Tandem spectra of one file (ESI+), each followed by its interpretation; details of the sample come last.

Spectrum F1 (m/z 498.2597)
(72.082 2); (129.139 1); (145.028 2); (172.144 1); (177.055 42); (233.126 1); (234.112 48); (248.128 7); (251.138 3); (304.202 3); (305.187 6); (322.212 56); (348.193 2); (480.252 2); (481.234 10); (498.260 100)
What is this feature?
The ion is C27H36N3O6+. Class: Phenols. RT 268 s.
Peak formulas, by exact mass: 72.082 C4H10N+; 177.055 C10H9O3+; 234.112 C13H16NO3+; 248.128 C14H18NO3+; 251.138 C13H19N2O3+; 304.202 C17H26N3O2+ (loss of C10H10O4); 305.187 C17H25N2O3+ (loss of C10H11NO3); 322.212 C17H28N3O3+ (loss of C10H8O3); 481.234 C27H33N2O6+ (loss of NH3); 498.260 precursor

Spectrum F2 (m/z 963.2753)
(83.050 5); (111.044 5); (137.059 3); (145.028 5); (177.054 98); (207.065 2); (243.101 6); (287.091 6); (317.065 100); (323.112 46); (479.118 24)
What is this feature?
The ion is C44H51O24+. Class: Flavonoids. RT 268 s.
Peak formulas, by exact mass: 83.050 C5H7O+; 111.044 C6H7O2+; 145.028 C9H5O2+; 177.054 C10H9O3+; 243.101 C15H15O3+; 287.091 C16H15O5+; 317.065 C16H13O7+; 323.112 C16H19O7+; 479.118 C22H23O12+

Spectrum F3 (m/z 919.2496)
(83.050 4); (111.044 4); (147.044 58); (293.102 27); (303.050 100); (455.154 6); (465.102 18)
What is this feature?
The ion is C42H47O23+. RT 268 s.
Peak formulas, by exact mass: 147.044 C9H7O2+; 293.102 C15H17O6+; 303.050 C15H11O7+; 455.154 C21H27O11+; 465.102 C21H21O12+

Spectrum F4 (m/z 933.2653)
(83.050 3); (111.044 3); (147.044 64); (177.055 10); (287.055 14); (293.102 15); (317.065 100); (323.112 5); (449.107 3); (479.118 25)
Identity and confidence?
The ion is C43H49O23+. Class: Flavonoids. RT 269 s.
Peak formulas, by exact mass: 147.044 C9H7O2+; 177.055 C10H9O3+; 287.055 C15H11O6+; 293.102 C15H17O6+; 317.065 C16H13O7+; 323.112 C16H19O7+; 479.118 C22H23O12+

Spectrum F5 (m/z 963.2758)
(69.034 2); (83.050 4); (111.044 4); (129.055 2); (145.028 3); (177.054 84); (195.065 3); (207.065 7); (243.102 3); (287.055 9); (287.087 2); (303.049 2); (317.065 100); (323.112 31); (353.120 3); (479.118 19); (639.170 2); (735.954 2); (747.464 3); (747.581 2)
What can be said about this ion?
Ion C44H51O24+, likely [M+H]+ of C44H50O24; structure open. Class: Flavonoids. RT 270 s.
Possible structures for C44H50O24 [M+H]+ (probability): COc1cc(C=CC(=O)OC2C(C)OC(OCC3OC(Oc4c(-c5ccc(O)c(OC)c5)oc5cc(OC6OC(CO)C(O)C(O)C6O)cc(O)c5c4=O)C(O)C(O)C3O)C(O)C2O)ccc1O (in silico): 15%; COc1cc(C=CC(=O)OCC2OC(OC3C(Oc4c(-c5ccc(O)c(OC)c5)oc5cc(O)cc(O)c5c4=O)OC(COC4OC(C)C(O)C(O)C4O)C(O)C3O)C(O)C(O)C2O)ccc1O: 6%; COc1cc(C=CC(=O)OCC2OC(OC3C(Oc4c(-c5ccc(O)c(OC)c5)oc5cc(OC6OC(C)C(O)C(O)C6O)cc(O)c5c4=O)OC(CO)C(O)C3O)C(O)C(O)C2O)ccc1O: 5%; something else: 74%
Peak formulas, by exact mass: 111.044 C6H7O2+; 177.054 C10H9O3+; 207.065 C11H11O4+; 287.055 C15H11O6+; 317.065 C16H13O7+; 323.112 C16H19O7+; 479.118 C22H23O12+

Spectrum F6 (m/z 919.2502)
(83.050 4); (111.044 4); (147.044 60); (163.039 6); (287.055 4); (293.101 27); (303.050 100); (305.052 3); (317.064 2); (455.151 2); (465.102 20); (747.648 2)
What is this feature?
The ion is C42H47O23+. Class: Flavonoids. RT 270 s.
Peak formulas, by exact mass: 111.044 C6H7O2+; 147.044 C9H7O2+; 163.039 C9H7O3+; 287.055 C15H11O6+; 293.101 C15H17O6+; 303.050 C15H11O7+; 465.102 C21H21O12+

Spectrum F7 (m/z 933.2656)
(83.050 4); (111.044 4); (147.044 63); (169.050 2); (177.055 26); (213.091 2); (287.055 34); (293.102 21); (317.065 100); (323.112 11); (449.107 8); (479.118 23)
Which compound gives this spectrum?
The ion is C43H49O23+. Class: Flavonoids. RT 270 s.
Peak formulas, by exact mass: 83.050 C5H7O+; 111.044 C6H7O2+; 147.044 C9H7O2+; 177.055 C10H9O3+; 287.055 C15H11O6+; 293.102 C15H17O6+; 317.065 C16H13O7+; 323.112 C16H19O7+; 449.107 C21H21O11+; 479.118 C22H23O12+

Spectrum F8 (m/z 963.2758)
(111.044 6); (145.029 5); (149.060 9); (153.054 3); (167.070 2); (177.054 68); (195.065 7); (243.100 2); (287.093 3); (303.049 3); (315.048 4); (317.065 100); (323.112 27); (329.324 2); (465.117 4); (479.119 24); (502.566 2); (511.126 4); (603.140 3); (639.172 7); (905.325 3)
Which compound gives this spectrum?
Ion C44H51O24+, likely [M+H]+ of C44H50O24; structure open. Class: Flavonoids. RT 271 s.
Possible structures for C44H50O24 [M+H]+ (probability): COc1cc(C=CC(=O)OC2C(C)OC(OCC3OC(Oc4c(-c5ccc(O)c(OC)c5)oc5cc(OC6OC(CO)C(O)C(O)C6O)cc(O)c5c4=O)C(O)C(O)C3O)C(O)C2O)ccc1O (in silico): 15%; COc1cc(C=CC(=O)OCC2OC(OC3C(Oc4c(-c5ccc(O)c(OC)c5)oc5cc(O)cc(O)c5c4=O)OC(COC4OC(C)C(O)C(O)C4O)C(O)C3O)C(O)C(O)C2O)ccc1O: 6%; COc1cc(C=CC(=O)OCC2OC(OC3C(Oc4c(-c5ccc(O)c(OC)c5)oc5cc(OC6OC(C)C(O)C(O)C6O)cc(O)c5c4=O)OC(CO)C(O)C3O)C(O)C(O)C2O)ccc1O: 5%; something else: 74%
Peak formulas, by exact mass: 111.044 C6H7O2+; 145.029 C9H5O2+; 149.060 C9H9O2+; 177.054 C10H9O3+; 195.065 C10H11O4+; 317.065 C16H13O7+; 323.112 C16H19O7+; 465.117 C25H21O9+; 479.119 C22H23O12+; 639.172 C32H31O14+

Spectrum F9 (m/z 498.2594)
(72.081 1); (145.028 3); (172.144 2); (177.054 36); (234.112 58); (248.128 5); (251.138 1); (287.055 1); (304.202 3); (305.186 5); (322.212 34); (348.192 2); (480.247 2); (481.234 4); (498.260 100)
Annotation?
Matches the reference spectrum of Di-feruloyl-spermidine. Formula C27H35N3O6, ion [M+H]+, structure O(C)c1cc(C=CC(=O)NCCCNCCCCNC(=O)C=Cc2ccc(O)c(OC)c2)ccc1O. Compound class: Phenols. RT 272 s.
Peak formulas, by exact mass: 145.028 C9H5O2+; 177.054 C10H9O3+ feruloyl acylium; 234.112 C13H16NO3+; 305.186 C17H25N2O3+ (loss of C10H11NO3); 322.212 C17H28N3O3+ (loss of C10H8O3); 498.260 precursor

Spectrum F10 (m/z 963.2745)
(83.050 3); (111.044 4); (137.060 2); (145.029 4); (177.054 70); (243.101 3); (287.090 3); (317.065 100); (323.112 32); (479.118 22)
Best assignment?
The ion is C44H51O24+. Class: Flavonoids. RT 272 s.
Peak formulas, by exact mass: 177.054 C10H9O3+; 317.065 C16H13O7+; 323.112 C16H19O7+; 479.118 C22H23O12+

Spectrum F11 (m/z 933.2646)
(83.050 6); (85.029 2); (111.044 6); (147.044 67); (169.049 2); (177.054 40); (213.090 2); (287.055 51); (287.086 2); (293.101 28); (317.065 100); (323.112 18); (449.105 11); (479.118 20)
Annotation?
The ion is C43H49O23+. RT 273 s.
Peak formulas, by exact mass: 83.050 C5H7O+; 111.044 C6H7O2+; 147.044 C9H7O2+; 177.054 C10H9O3+; 287.055 C15H11O6+; 293.101 C15H17O6+; 317.065 C16H13O7+; 323.112 C16H19O7+; 479.118 C22H23O12+

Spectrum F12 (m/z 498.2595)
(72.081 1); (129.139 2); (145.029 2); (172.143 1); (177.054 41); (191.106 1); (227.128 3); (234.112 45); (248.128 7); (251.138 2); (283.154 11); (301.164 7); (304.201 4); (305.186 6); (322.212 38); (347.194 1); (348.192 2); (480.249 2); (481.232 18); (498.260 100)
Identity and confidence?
Di-feruloyl-spermidine, COc1cc(C=CC(=O)NCCCCNCCCNC(=O)C=Cc2ccc(O)c(OC)c2)ccc1O or a close isomer (C27H35N3O6, [M+H]+). Class: Phenols. RT 274 s.
Possible structures for C27H35N3O6 [M+H]+ (probability): Di-feruloyl-spermidine, COc1cc(C=CC(=O)NCCCCNCCCNC(=O)C=Cc2ccc(O)c(OC)c2)ccc1O: 41%; COc1cc(C=CC(=O)NCCCN(CCCCN)C(=O)C=Cc2ccc(O)c(OC)c2)ccc1O: 14%; COc1cc(C=CC(=O)NCCCCN(CCCN)C(=O)C=Cc2ccc(O)c(OC)c2)ccc1O: 10%; something else: 35%
Peak formulas, by exact mass: 129.139 C7H17N2+; 145.029 C9H5O2+; 177.054 C10H9O3+; 227.128 C12H19O4+; 234.112 C13H16NO3+; 248.128 C14H18NO3+; 283.154 C15H23O5+; 301.164 C15H25O6+ (loss of C12H11N3); 304.201 C17H26N3O2+ (loss of C10H10O4); 305.186 C17H25N2O3+ (loss of C10H11NO3); 322.212 C17H28N3O3+ (loss of C10H8O3); 480.249 C27H34N3O5+ (loss of H2O); 481.232 C27H33N2O6+ (loss of NH3); 498.260 precursor

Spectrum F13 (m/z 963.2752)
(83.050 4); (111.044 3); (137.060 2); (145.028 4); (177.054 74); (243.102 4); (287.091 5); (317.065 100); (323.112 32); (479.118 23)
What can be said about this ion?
The ion is C44H51O24+. Class: Flavonoids. RT 275 s.
Peak formulas, by exact mass: 145.028 C9H5O2+; 177.054 C10H9O3+; 287.091 C16H15O5+; 317.065 C16H13O7+; 323.112 C16H19O7+; 479.118 C22H23O12+

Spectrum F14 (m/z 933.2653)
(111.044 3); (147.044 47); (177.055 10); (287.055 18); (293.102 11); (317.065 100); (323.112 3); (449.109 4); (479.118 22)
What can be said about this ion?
The ion is C43H49O23+. Class: Flavonoids. RT 275 s.
Peak formulas, by exact mass: 147.044 C9H7O2+; 177.055 C10H9O3+; 287.055 C15H11O6+; 293.102 C15H17O6+; 317.065 C16H13O7+; 449.109 C21H21O11+; 479.118 C22H23O12+

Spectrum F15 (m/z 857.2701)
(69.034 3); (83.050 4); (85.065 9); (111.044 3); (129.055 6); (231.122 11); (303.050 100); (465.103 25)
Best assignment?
Ion C38H49O22+, likely [M+H]+ of C38H48O22; structure open. Class: Flavonoids. RT 276 s.
Peak formulas, by exact mass: 85.065 C5H9O+; 129.055 C6H9O3+; 231.122 C11H19O5+; 303.050 C15H11O7+; 465.103 C21H21O12+

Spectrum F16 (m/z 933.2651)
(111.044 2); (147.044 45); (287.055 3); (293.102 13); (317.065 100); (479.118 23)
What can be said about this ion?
The ion is C43H49O23+. Class: Flavonoids. RT 276 s.
Peak formulas, by exact mass: 147.044 C9H7O2+; 293.102 C15H17O6+; 317.065 C16H13O7+; 479.118 C22H23O12+

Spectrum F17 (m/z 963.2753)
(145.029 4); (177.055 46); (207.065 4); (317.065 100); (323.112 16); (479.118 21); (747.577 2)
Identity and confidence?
The ion is C44H51O24+. Class: Flavonoids. RT 277 s.
Peak formulas, by exact mass: 177.055 C10H9O3+; 207.065 C11H11O4+; 317.065 C16H13O7+; 323.112 C16H19O7+; 479.118 C22H23O12+

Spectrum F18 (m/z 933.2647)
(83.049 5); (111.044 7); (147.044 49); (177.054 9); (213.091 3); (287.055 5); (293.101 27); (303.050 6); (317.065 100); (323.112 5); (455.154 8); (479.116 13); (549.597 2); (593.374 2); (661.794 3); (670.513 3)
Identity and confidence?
The ion is C43H49O23+. Class: Flavonoids. RT 278 s.
Peak formulas, by exact mass: 83.049 C5H7O+; 111.044 C6H7O2+; 147.044 C9H7O2+; 177.054 C10H9O3+; 287.055 C15H11O6+; 293.101 C15H17O6+; 303.050 C15H11O7+; 317.065 C16H13O7+; 323.112 C16H19O7+; 455.154 C21H27O11+

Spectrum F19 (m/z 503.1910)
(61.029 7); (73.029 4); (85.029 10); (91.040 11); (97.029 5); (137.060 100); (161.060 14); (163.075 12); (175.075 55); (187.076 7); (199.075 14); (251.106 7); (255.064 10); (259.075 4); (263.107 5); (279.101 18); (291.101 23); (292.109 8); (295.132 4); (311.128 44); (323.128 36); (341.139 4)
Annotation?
The ion is C26H31O10+. RT 279 s.
Peak formulas, by exact mass: 61.029 C2H5O2+; 73.029 C3H5O2+; 85.029 C4H5O2+; 91.040 C3H7O3+; 97.029 C5H5O2+; 137.060 C8H9O2+; 161.060 C10H9O2+; 163.075 C10H11O2+; 175.075 C11H11O2+; 187.076 C12H11O2+; 199.075 C13H11O2+; 251.106 C17H15O2+; 263.107 C18H15O2+; 279.101 C18H15O3+; 291.101 C19H15O3+; 295.132 C19H19O3+; 311.128 C19H19O4+ (loss of C7H12O6); 323.128 C20H19O4+ (loss of C6H12O6)

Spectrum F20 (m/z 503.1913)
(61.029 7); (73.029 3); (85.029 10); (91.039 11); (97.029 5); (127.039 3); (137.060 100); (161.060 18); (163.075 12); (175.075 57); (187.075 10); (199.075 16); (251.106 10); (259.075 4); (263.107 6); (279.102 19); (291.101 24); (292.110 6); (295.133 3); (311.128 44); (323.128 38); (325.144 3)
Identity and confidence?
The ion is C26H31O10+. RT 280 s.
Peak formulas, by exact mass: 61.029 C2H5O2+; 85.029 C4H5O2+; 91.039 C3H7O3+; 97.029 C5H5O2+; 137.060 C8H9O2+; 161.060 C10H9O2+; 163.075 C10H11O2+; 175.075 C11H11O2+; 187.075 C12H11O2+; 199.075 C13H11O2+; 251.106 C17H15O2+; 259.075 C18H11O2+; 263.107 C18H15O2+; 279.102 C18H15O3+; 291.101 C19H15O3+; 311.128 C19H19O4+ (loss of C7H12O6); 323.128 C20H19O4+ (loss of C6H12O6)

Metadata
Species: Strophostyles helvola
Mass spectrometer: Orbitrap Fusion
Setting: botanical garden, adult live plants
Project: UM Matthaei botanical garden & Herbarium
Tags: Plant peptides
